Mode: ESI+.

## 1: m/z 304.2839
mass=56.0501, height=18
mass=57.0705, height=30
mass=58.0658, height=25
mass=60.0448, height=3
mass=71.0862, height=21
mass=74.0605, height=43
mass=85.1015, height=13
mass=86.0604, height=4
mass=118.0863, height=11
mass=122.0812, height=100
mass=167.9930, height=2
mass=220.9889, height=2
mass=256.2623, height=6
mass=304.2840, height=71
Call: Composition C17H38NO3+; not identified further. Confidence 0.96. Eluted at 1478 s.
Assigned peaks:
304.2840 precursor
122.0812 C4H12NO3+
118.0863 C5H12NO2+
85.1015 C6H13+
74.0605 C3H8NO+
71.0862 C5H11+
58.0658 C3H8N+
57.0705 C4H9+
56.0501 C3H6N+

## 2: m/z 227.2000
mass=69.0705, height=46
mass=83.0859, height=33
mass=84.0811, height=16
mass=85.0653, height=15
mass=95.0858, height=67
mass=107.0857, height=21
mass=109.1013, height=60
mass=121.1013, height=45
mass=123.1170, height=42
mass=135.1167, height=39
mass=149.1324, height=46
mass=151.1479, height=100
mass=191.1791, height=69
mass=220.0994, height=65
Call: Level 4: C14H27O2+. Eluted at 1476 s.
Assigned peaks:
191.1791 C14H23+ (loss of 2 H2O)
151.1479 C11H19+ (loss of C3H8O2)
149.1324 C11H17+ (loss of C3H10O2)
123.1170 C9H15+
121.1013 C9H13+
109.1013 C8H13+
107.0857 C8H11+
95.0858 C7H11+
85.0653 C5H9O+
83.0859 C6H11+
69.0705 C5H9+

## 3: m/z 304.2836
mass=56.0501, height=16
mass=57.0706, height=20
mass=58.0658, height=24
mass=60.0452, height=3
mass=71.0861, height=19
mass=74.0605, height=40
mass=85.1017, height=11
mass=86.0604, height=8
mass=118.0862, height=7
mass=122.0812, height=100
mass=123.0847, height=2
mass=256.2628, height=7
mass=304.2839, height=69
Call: Composition C17H38NO3+; not identified further. Confidence 0.96. Eluted at 1478 s.
Assigned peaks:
304.2839 precursor
122.0812 C4H12NO3+
118.0862 C5H12NO2+
86.0604 C4H8NO+
85.1017 C6H13+
74.0605 C3H8NO+
71.0861 C5H11+
58.0658 C3H8N+
57.0706 C4H9+
56.0501 C3H6N+

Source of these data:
Source given for the study: environmental samples
Run details: method: carboxylic derivatization
Title: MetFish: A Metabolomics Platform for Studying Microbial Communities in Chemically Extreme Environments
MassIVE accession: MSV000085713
